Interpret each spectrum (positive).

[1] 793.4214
321.2424	100	C20H33O3+
303.2319	88	C20H31O2+
85.0290	31	C4H5O2+
339.2531	25	C20H35O4+
129.0548	24	C6H9O3+
239.0914	16	C12H15O5+
293.1229	16	C12H21O8+
147.0653	14	C6H11O4+
111.0444	14	C6H7O2+
275.1125	9	C12H19O7+
71.0499	8	C4H7O+
83.0497	7	C5H7O+
285.2211	7	C20H29O+
257.1019	7	C12H17O6+
153.0547	6	C8H9O3+
309.1181	5	C12H21O9+
273.2213	4
171.0652	4
201.0756	4
127.0392	3
Annotation: Composition C38H65O17+; not identified further. (p = 0.96). Eluted at 4.7 min.

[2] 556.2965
179.1431	100	C12H19O+
197.1537	65	C12H21O2+
161.1326	43	C12H17+
145.0495	29	C6H9O4+
215.1642	28	C12H23O3+
85.0289	23	C4H5O2+
127.0391	10	C6H7O3+
95.0860	10	C7H11+
163.0603	9	C6H11O5+
137.1326	7	C10H17+
81.0705	6	C6H9+
97.0289	5	C5H5O2+
99.0809	4	C6H11O+
299.2007	4
133.1017	4
317.2124	3
97.1016	3
Annotation: Likely formula C24H42O13 ([M+NH4]+, ion C24H46NO13+). Likely class: Fatty Acyls. (p = 0.97). Eluted at 4.9 min.

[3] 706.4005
317.2112	100	C20H29O3+
299.2006	83	C20H27O2+
271.2056	53	C19H27O+
335.2216	28	C20H31O4+
129.0548	20	C6H9O3+
85.0290	14	C4H5O2+
253.1950	14	C19H25+
147.0653	10	C6H11O4+
261.1850	9	C17H25O2+
289.2162	9	C19H29O2+
243.1382	8	C16H19O2+
259.1697	6	C17H23O2+
353.2334	6	C20H33O5+
445.2604	5
71.0499	5	C4H7O+
309.1183	4
427.2477	3
111.0441	3
Annotation: Likely formula C34H56O14 ([M+NH4]+, ion C34H60NO14+). (p = 0.90). Eluted at 4.9 min.

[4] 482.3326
320.2795	100	C17H38NO4+
482.3326	42	C23H48NO9+ (precursor)
302.2689	28	C17H36NO3+
284.2585	12	C17H34NO2+
85.0290	7	C4H5O2+
362.2905	5	C19H40NO5+
464.3218	4
Annotation: Composition C23H48NO9+; not identified further. (p = 0.97). Eluted at 4.7 min.

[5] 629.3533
321.2425	100	C20H33O3+
85.0290	44	C4H5O2+
285.2213	39	C20H29O+
303.2319	33	C20H31O2+
129.0548	26	C6H9O3+
147.0652	16	C6H11O4+
267.2108	13	C20H27+
273.2214	10	C19H29O+
71.0498	10	C4H7O+
127.0392	7	C6H7O3+
111.0443	6	C6H7O2+
255.2108	5	C19H27+
145.0497	5	C6H9O4+
483.2952	4	C26H43O8+
257.2264	4	C19H29+
75.0448	4
309.1174	4
193.1222	4
109.1019	3
Annotation: Likely formula C32H52O12 ([M+H]+, ion C32H53O12+). Likely class: Prenol lipids. (p = 0.98). Eluted at 4.6 min.

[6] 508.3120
328.2482	100	C18H34NO4+
310.2377	61	C18H32NO3+
60.0452	31	C2H6NO+
490.3014	18	C24H44NO9+ (H2O lost)
292.2272	16
85.0290	10	C4H5O2+
275.2009	9	C18H27O2+
72.0451	5	C3H6NO+
257.1899	5	C18H25O+
274.2168	4	C18H28NO+
127.0391	4
370.2588	4
346.2587	4
472.2890	3
215.1801	3
145.0496	3
Annotation: Composition C24H46NO10+; not identified further. Likely class: Fatty Acyls. (p = 1.00). Eluted at 4.6 min.

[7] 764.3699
85.0290	100	C4H5O2+
317.2112	98	C20H29O3+
271.2055	97	C19H27O+
127.0391	92	C6H7O3+
299.2007	78	C20H27O2+
105.0186	69	C3H5O4+
231.0501	55	C9H11O7+
335.2216	54	C20H31O4+
129.0548	41	C6H9O3+
237.0756	39	C12H13O5+
111.0444	39	C6H7O2+
289.2161	39	C19H29O2+
109.0287	37	C6H5O2+
145.0497	35	C6H9O4+
189.0396	33	C7H9O6+
255.0863	28	C12H15O6+
253.1951	28	C19H25+
213.0397	26	C9H9O6+
359.0972	25	C15H19O10+
71.0498	24	C4H7O+
315.1071	21	C14H19O8+
175.1482	19	C13H19+
341.0865	19	C15H17O9+
97.0288	18	C5H5O2+
147.0653	17	C6H11O4+
81.0342	15	C5H5O+
147.0290	14	C5H7O5+
377.1087	14	C15H21O11+
Annotation: Likely formula C35H54O17 ([M+NH4]+, ion C35H58NO17+). Likely class: Prenol lipids. (p = 0.99). Eluted at 4.6 min.

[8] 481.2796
299.2006	100	C20H27O2+
271.2055	51	C19H27O+
253.1951	43	C19H25+
85.0290	28	C4H5O2+
317.2113	28	C20H29O3+
243.1381	23	C16H19O2+
301.2162	22	C20H29O2+
255.2107	20	C19H27+
129.0548	18	C6H9O3+
445.2584	18	C26H37O6+ (2 H2O lost)
427.2483	15	C26H35O5+ (3 H2O lost)
381.2428	13	C25H33O3+
71.0499	12	C4H7O+
259.1696	11	C17H23O2+
399.2529	11	C25H35O4+ (CH6O4 lost)
289.2170	10	C19H29O2+
409.2373	9	C26H33O4+ (H8O4 lost)
341.2115	8
281.1898	8
463.2678	8	C26H39O7+ (H2O lost)
401.2312	8	C24H33O5+ (C2H8O3 lost)
273.2209	7	C19H29O+
269.1898	7	C19H25O+
325.2157	7
363.2305	7	C25H31O2+
371.2200	6
327.1954	6
283.2059	6	C20H27O+
Annotation: Composition C26H41O8+; not identified further. (p = 1.00). Eluted at 4.8 min.

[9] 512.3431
350.2899	100	C18H40NO5+
512.3430	47	C24H50NO10+ (precursor)
332.2793	35	C18H38NO4+
60.0452	24	C2H6NO+
314.2687	17	C18H36NO3+
85.0290	6	C4H5O2+
296.2582	6
494.3326	4	C24H48NO9+ (H2O lost)
392.3006	4
Annotation: Likely formula C24H49NO10 ([M+H]+, ion C24H50NO10+). (p = 0.94). Eluted at 4.7 min.

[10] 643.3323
299.2006	100	C20H27O2+
317.2112	75	C20H29O3+
271.2056	45	C19H27O+
85.0290	43	C4H5O2+
129.0548	32	C6H9O3+
253.1949	29	C19H25+
147.0653	19	C6H11O4+
243.1382	12	C16H19O2+
301.2161	10	C20H29O2+
71.0499	9	C4H7O+
255.2107	9	C19H27+
273.1849	6	C18H25O2+
75.0447	5	C3H7O2+
445.2603	5	C26H37O6+
289.2163	5	C19H29O2+
443.2430	5
309.1173	5	C12H21O9+
259.1696	4	C17H23O2+
461.2542	4	C26H37O7+
335.2220	4
127.0390	4
427.2486	4
261.1850	3
341.2112	3
111.0442	3
83.0498	3
399.2518	3
281.1895	3
Annotation: Likely formula C32H50O13 ([M+H]+, ion C32H51O13+). Likely class: Prenol lipids. (p = 0.87). Eluted at 4.9 min.

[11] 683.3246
331.0999	100	C12H20NaO9+
683.3251	80	C32H52NaO14+ (precursor)
375.2143	52	C20H32NaO5+
Annotation: Likely formula C32H52O14 ([M+Na]+, ion C32H52NaO14+). Likely class: Prenol lipids. (p = 1.00). Eluted at 4.5 min.

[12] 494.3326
332.2793	100	C18H38NO4+
494.3325	53	C24H48NO9+ (precursor)
314.2687	15	C18H36NO3+
85.0290	4	C4H5O2+
Annotation: Composition C24H48NO9+; not identified further. Likely class: Fatty Acyls. (p = 1.00). Eluted at 4.6 min.

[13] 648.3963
287.2368	100	C20H31O+
85.0290	54	C4H5O2+
129.0548	48	C6H9O3+
269.2263	44	C20H29+
147.0652	30	C6H11O4+
71.0498	17	C4H7O+
305.2474	13	C20H33O2+
309.1179	10	C12H21O9+
127.0392	6	C6H7O3+
75.0447	5	C3H7O2+
259.2419	4	C19H31+
111.0442	4
83.0497	4
241.1951	4
255.0866	4
145.0494	3
189.1633	3
Annotation: Likely formula C32H54O12 ([M+NH4]+, ion C32H58NO12+). Likely class: Prenol lipids. (p = 0.98). Eluted at 4.6 min.

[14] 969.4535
317.2111	100	C20H29O3+
299.2006	80	C20H27O2+
271.2056	48	C19H27O+
335.2217	30	C20H31O4+
85.0290	19	C4H5O2+
129.0548	17	C6H9O3+
253.1949	13	C19H25+
147.0653	12	C6H11O4+
353.2335	9	C20H33O5+
463.2699	9	C26H39O7+
289.2159	8	C19H29O2+
445.2585	8	C26H37O6+
261.1849	8	C17H25O2+
293.1228	8	C12H21O8+
243.1381	7	C16H19O2+
309.1181	7	C12H21O9+
111.0443	6	C6H7O2+
259.1689	5	C17H23O2+
239.0920	4	C12H15O5+
83.0498	4
427.2469	4
71.0499	4
301.2160	3
Annotation: Composition C44H73O23+; not identified further. Likely class: Prenol lipids. (p = 0.97). Eluted at 4.9 min.

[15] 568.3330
320.2794	100	C17H38NO4+
568.3326	68	C26H50NO12+ (precursor)
302.2689	44	C17H36NO3+
284.2583	17	C17H34NO2+
127.0391	10	C6H7O3+
362.2900	8	C19H40NO5+
85.0290	6	C4H5O2+
184.0733	6
550.3206	6	C26H48NO11+ (H2O lost)
524.3441	4	C25H50NO10+ (CO2 lost)
109.0288	4	C6H5O2+
104.1074	4	C5H14NO+
532.3090	4
266.2476	3
145.0496	3
344.2788	3
Annotation: Likely formula C26H49NO12 ([M+H]+, ion C26H50NO12+). (p = 0.97). Eluted at 4.9 min.

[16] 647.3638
303.2319	100	C20H31O2+
285.2213	93	C20H29O+
321.2424	81	C20H33O3+
85.0290	57	C4H5O2+
273.2213	34	C19H29O+
129.0547	34	C6H9O3+
267.2109	30	C20H27+
147.0652	21	C6H11O4+
71.0498	17	C4H7O+
255.2107	13	C19H27+
257.2260	9	C19H29+
109.1016	7	C8H13+
203.1434	7	C14H19O+
75.0448	5	C3H7O2+
95.0860	5	C7H11+
127.0390	5	C6H7O3+
111.0446	4	C6H7O2+
291.2318	4	C19H31O2+
339.2544	4	C20H35O4+
145.0494	4	C6H9O4+
309.1196	4	C12H21O9+
193.1225	4	C12H17O2+
135.1170	4
207.1377	4
83.0498	3
Annotation: Composition C32H55O13+; not identified further. Likely class: Prenol lipids. (p = 1.00). Eluted at 4.5 min.

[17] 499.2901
317.2111	100	C20H29O3+
299.2006	99
271.2056	91	C19H27O+
85.0290	76	C4H5O2+
129.0548	28	C6H9O3+
253.1950	27	C19H25+
289.2162	17	C19H29O2+
261.1850	15	C17H25O2+
147.0653	15	C6H11O4+
71.0499	14	C4H7O+
335.2219	14	C20H31O4+
463.2697	14	C26H39O7+ (2 H2O lost)
259.1696	12	C17H23O2+
445.2587	10	C26H37O6+ (3 H2O lost)
215.1792	10	C16H23+
75.0447	10	C3H7O2+
243.1377	8	C16H19O2+
301.2161	7	C20H29O2+
255.2108	7	C19H27+
57.0343	5	C3H5O+
427.2466	4	C26H35O5+ (H8O4 lost)
173.1329	4
243.1742	4
399.2555	4
381.2417	4
353.2298	4
81.0705	4
281.1903	3
Annotation: Likely formula C26H42O9 ([M+H]+, ion C26H43O9+). (p = 0.94). Eluted at 4.9 min.

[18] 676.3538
333.2058	100	C20H29O4+
351.2165	34	C20H31O5+
287.2004	25	C19H27O2+
85.0290	21	C4H5O2+
129.0547	19	C6H9O3+
315.1955	14	C20H27O3+
111.0444	10	C6H7O2+
269.1900	10	C19H25O+
71.0498	9	C4H7O+
305.2111	7	C19H29O3+
259.1693	7	C17H23O2+
147.0652	7	C6H11O4+
83.0497	6	C5H7O+
Annotation: Likely formula C32H50O14 ([M+NH4]+, ion C32H54NO14+). Likely class: Prenol lipids. (p = 0.99). Eluted at 4.8 min.

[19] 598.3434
350.2901	100	C18H40NO5+
598.3433	74	C27H52NO13+ (precursor)
332.2795	54	C18H38NO4+
60.0452	33	C2H6NO+
314.2687	29	C18H36NO3+
127.0391	10	C6H7O3+
296.2580	8	C18H34NO2+
85.0290	7	C4H5O2+
580.3322	7	C27H50NO12+ (H2O lost)
392.3015	7	C20H42NO6+
554.3551	6	C26H52NO11+ (CO2 lost)
109.0290	4	C6H5O2+
90.0556	4
278.2478	3
145.0496	3
312.2540	3
Annotation: Tentative composition C27H52NO13+. (p = 0.89). Eluted at 4.9 min.

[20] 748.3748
85.0290	100	C4H5O2+
127.0392	78	C6H7O3+
105.0186	55	C3H5O4+
231.0501	42	C9H11O7+
129.0549	38	C6H9O3+
237.0759	34	C12H13O5+
111.0445	31	C6H7O2+
145.0496	31	C6H9O4+
189.0393	28	C7H9O6+
109.0288	27	C6H5O2+
255.0867	26	C12H15O6+
71.0499	25	C4H7O+
273.2215	24	C19H29O+
213.0394	23	C9H9O6+
359.0970	19	C15H19O10+
147.0656	18	C6H11O4+
301.2160	17	C20H29O2+
315.1076	17	C14H19O8+
377.1065	16	C15H21O11+
97.0290	16	C5H5O2+
341.0871	15	C15H17O9+
164.0922	14	C6H14NO4+
255.2101	13	C19H27+
249.0605	13	C9H13O8+
81.0341	12	C5H5O+
159.0288	10	C6H7O5+
147.0292	10	C5H7O5+
273.0601	10	C11H13O8+
Annotation: Likely formula C35H54O16 ([M+NH4]+, ion C35H58NO16+). Likely class: Prenol lipids. (p = 0.99). Eluted at 5.0 min.

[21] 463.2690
299.2005	100	C20H27O2+
445.2583	91	C26H37O6+ (H2O lost)
253.1950	55	C19H25+
271.2055	52	C19H27O+
463.2689	49	C26H39O7+ (precursor)
427.2479	39	C26H35O5+ (2 H2O lost)
371.2216	33	C23H31O4+ (C3H8O3 lost)
381.2427	30	C25H33O3+ (CH6O4 lost)
399.2535	30	C25H35O4+ (CH2O2 + H2O lost)
327.1954	27	C21H27O3+
269.1898	27	C19H25O+
215.1797	25	C16H23+
129.0548	24	C6H9O3+
85.0290	24	C4H5O2+
409.2370	23	C26H33O4+ (3 H2O lost)
341.2113	22	C22H29O3+
83.0498	22	C5H7O+
363.2318	20	C25H31O2+
273.1850	19	C18H25O2+
281.1901	18	C20H25O+
325.2157	17	C22H29O2+
401.2320	16	C24H33O5+ (C2H6O2 lost)
329.2107	15	C21H29O3+
297.1849	15	C20H25O2+
317.2109	15	C20H29O3+
383.2201	14	C24H31O4+ (C2H8O3 lost)
111.0444	14	C6H7O2+
259.1690	13	C17H23O2+
Annotation: Composition C26H39O7+; not identified further. (p = 1.00). Eluted at 4.9 min.

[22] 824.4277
301.2162	100	C20H29O2+
129.0548	82	C6H9O3+
85.0290	81	C4H5O2+
147.0652	41	C6H11O4+
319.2267	37	C20H31O3+
273.2211	34	C19H29O+
255.2106	29
71.0498	25	C4H7O+
309.1178	17	C12H21O9+
145.0495	12	C6H9O4+
127.0391	11	C6H7O3+
111.0444	11	C6H7O2+
83.0498	10	C5H7O+
273.0975	9	C12H17O7+
255.0859	8	C12H15O6+
447.2739	8	C26H39O6+
317.2119	7
261.1851	7
299.2002	6
75.0448	6	C3H7O2+
303.2311	6
289.2161	5
429.2627	5	C26H37O5+
283.2046	5
257.2261	5
147.1168	5
271.2051	4
163.0603	4	C6H11O5+
Annotation: Level 3: related to the [M+NH4]+ ion of Dulcoside a, C=C1CC23CCC4C(C)(C(=O)OC5OC(CO)C(O)C(O)C5O)CCCC4(C)C2CCC1(OC1OC(CO)C(O)C(O)C1OC1OC(C)C(O)C(O)C1O)C3, with +H2O (+18.0106 Da). That gives C38H66NO18+. The formula is firmer than the structure. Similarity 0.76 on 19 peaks. Eluted at 4.7 min.

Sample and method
Sample origin: Stokesia
Mass spectrometer: Orbitrap Fusion
Run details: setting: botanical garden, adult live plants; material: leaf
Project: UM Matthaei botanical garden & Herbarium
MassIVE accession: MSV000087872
